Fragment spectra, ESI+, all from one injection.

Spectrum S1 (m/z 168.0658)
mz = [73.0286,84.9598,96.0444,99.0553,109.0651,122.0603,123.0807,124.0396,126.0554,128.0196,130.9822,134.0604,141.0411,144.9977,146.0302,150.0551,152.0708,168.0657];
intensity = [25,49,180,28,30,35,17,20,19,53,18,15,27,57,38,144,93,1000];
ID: Ion formula C8H10NO3+; adduct and structure open. Confidence 1.00. Eluted at 0.3 min.
Peak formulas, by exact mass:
- 73.0286: C3H5O2+ (C5H5NO lost)
- 96.0444: C5H6NO+ (C3H4O2 lost)
- 109.0651: C7H9O+ (CHNO2 lost)
- 122.0603: C7H8NO+ (CH2O2 lost)
- 124.0396: C6H6NO2+ (C2H4O lost)
- 126.0554: C6H8NO2+ (C2H2O lost)
- 150.0551: C8H8NO2+ (H2O lost)
- 168.0657: precursor

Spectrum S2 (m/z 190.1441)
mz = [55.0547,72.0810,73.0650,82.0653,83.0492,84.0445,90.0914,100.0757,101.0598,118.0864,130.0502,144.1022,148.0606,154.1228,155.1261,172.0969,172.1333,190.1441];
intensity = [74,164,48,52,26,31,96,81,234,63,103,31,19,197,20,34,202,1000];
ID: C9H20NO3+; most likely C9H19NO3 as [M+H]+. No structure assigned. Confidence 0.98. Eluted at 0.4 min.
Candidates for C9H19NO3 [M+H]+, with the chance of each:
- CC(O)C(C)NCCCCC(=O)O (in silico) 0.08
- 5-(4-hydroxybutylamino)pentanoic acid, O=C(O)CCCCNCCCCO 0.07
- something else 0.85
Peak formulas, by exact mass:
- 55.0547: C4H7+
- 72.0810: C4H10N+
- 73.0650: C4H9O+
- 82.0653: C5H8N+
- 83.0492: C5H7O+
- 84.0445: C4H6NO+
- 90.0914: C4H12NO+
- 100.0757: C5H10NO+ (C4H10O2 lost)
- 101.0598: C5H9O2+ (C4H11NO lost)
- 118.0864: C5H12NO2+ (C4H8O lost)
- 144.1022: C7H14NO2+ (C2H6O lost)
- 154.1228: C9H16NO+ (2 H2O lost)
- 172.1333: C9H18NO2+ (H2O lost)
- 190.1441: precursor

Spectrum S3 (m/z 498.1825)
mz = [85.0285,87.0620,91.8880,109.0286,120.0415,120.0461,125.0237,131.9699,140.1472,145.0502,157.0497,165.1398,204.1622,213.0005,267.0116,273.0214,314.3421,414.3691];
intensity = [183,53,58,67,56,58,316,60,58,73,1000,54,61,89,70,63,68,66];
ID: C19H32NO14+; most likely C19H28O14 as [M+NH4]+. No structure assigned. Confidence 0.92. Eluted at 0.5 min.
Candidates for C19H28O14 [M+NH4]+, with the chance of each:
- COc1cc(OC2OC(COC3OC(CO)C(O)C(O)C3O)C(O)C(O)C2O)cc(O)c1O (in silico) 0.09
- COc1c(O)cc(OC2OC(COC3OC(CO)C(O)C(O)C3O)C(O)C(O)C2O)cc1O (in silico) 0.04
- something else 0.87
Peak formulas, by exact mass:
- 85.0285: C4H5O2+
- 109.0286: C6H5O2+
- 125.0237: C6H5O3+
- 145.0502: C6H9O4+
- 157.0497: C7H9O4+

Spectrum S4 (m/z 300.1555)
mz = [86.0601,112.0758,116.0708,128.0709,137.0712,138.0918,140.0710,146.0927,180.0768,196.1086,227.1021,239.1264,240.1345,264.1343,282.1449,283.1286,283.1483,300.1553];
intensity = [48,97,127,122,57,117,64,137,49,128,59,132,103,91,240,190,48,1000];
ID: Ion formula C13H22N3O5+; adduct and structure open. Confidence 0.99. Eluted at 0.5 min.
Peak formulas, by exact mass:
- 86.0601: C4H8NO+
- 112.0758: C6H10NO+
- 116.0708: C5H10NO2+
- 128.0709: C6H10NO2+
- 137.0712: C7H9N2O+
- 138.0918: C8H12NO+
- 140.0710: C7H10NO2+
- 146.0927: C5H12N3O2+
- 180.0768: C8H10N3O2+
- 196.1086: C9H14N3O2+
- 227.1021: C10H15N2O4+ (C3H7NO lost)
- 239.1264: C11H17N3O3+•
- 240.1345: C11H18N3O3+ (C2H4O2 lost)
- 264.1343: C13H18N3O3+ (2 H2O lost)
- 282.1449: C13H20N3O4+ (H2O lost)
- 283.1286: C13H19N2O5+ (NH3 lost)
- 300.1553: precursor

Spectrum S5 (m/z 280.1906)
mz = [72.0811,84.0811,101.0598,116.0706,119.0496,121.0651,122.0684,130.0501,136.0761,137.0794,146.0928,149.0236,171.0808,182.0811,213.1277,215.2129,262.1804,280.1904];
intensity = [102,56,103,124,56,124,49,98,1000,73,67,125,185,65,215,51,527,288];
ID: Ion formula C16H26NO3+; adduct and structure open. Confidence 0.99. Eluted at 0.7 min.
Peak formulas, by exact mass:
- 72.0811: C4H10N+
- 84.0811: C5H10N+
- 101.0598: C5H9O2+
- 116.0706: C5H10NO2+
- 119.0496: C8H7O+
- 121.0651: C8H9O+
- 130.0501: C5H8NO3+
- 136.0761: C8H10NO+
- 149.0236: C8H5O3+
- 182.0811: C9H12NO3+ (C7H14 lost)
- 213.1277: C15H17O+ (CH9NO2 lost)
- 262.1804: C16H24NO2+ (H2O lost)
- 280.1904: precursor

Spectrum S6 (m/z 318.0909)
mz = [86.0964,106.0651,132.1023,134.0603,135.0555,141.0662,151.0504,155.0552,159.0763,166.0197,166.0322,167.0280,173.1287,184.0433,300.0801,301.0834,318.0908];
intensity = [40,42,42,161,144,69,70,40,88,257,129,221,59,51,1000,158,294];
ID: C15H16N3O3S+; most likely C15H15N3O3S as [M+H]+. No structure assigned. Class: Benzimidazoles. Confidence 0.85. Eluted at 0.8 min.
Candidates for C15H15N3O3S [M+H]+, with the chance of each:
- Cc1c(CSc2nc3ccc(O)cc3[nH]2)[nH]cc(CO)c1=O (in silico) 0.10
- something else 0.90
Peak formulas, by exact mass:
- 106.0651: C7H8N+
- 134.0603: C8H8NO+
- 135.0555: C7H7N2O+
- 141.0662: C6H9N2O2+
- 151.0504: C7H7N2O2+
- 159.0763: C6H11N2O3+
- 166.0197: C7H6N2OS+•
- 166.0322: C8H8NOS+
- 167.0280: C7H7N2OS+
- 184.0433: C8H10NO2S+
- 300.0801: C15H14N3O2S+ (H2O lost)
- 318.0908: precursor

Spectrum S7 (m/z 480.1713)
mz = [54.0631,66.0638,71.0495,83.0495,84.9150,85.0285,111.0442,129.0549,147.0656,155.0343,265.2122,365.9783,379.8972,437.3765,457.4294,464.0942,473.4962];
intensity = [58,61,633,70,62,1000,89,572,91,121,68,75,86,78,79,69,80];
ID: C19H30NO13+; most likely C19H26O13 as [M+NH4]+. No structure assigned. Class: Organooxygen compounds. Confidence 0.97. Eluted at 1.1 min.
Peak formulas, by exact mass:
- 71.0495: C4H7O+
- 83.0495: C5H7O+
- 85.0285: C4H5O2+
- 111.0442: C6H7O2+
- 129.0549: C6H9O3+
- 147.0656: C6H11O4+
- 155.0343: C7H7O4+

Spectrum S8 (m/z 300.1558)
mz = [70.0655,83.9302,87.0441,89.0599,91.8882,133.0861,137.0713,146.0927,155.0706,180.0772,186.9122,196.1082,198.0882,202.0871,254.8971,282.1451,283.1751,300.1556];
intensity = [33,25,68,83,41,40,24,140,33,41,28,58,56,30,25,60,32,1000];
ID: Tentative composition C13H22N3O5+. This ion alone may not settle the call. Confidence 0.73. Eluted at 1.2 min.
Peak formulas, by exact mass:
- 70.0655: C4H8N+
- 87.0441: C4H7O2+
- 89.0599: C4H9O2+
- 133.0861: C6H13O3+
- 137.0713: C7H9N2O+
- 146.0927: C5H12N3O2+
- 155.0706: C8H11O3+
- 180.0772: C8H10N3O2+
- 196.1082: C9H14N3O2+
- 198.0882: C8H12N3O3+
- 202.0871: C12H12NO2+ (CH10N2O3 lost)
- 282.1451: C13H20N3O4+ (H2O lost)
- 300.1556: precursor
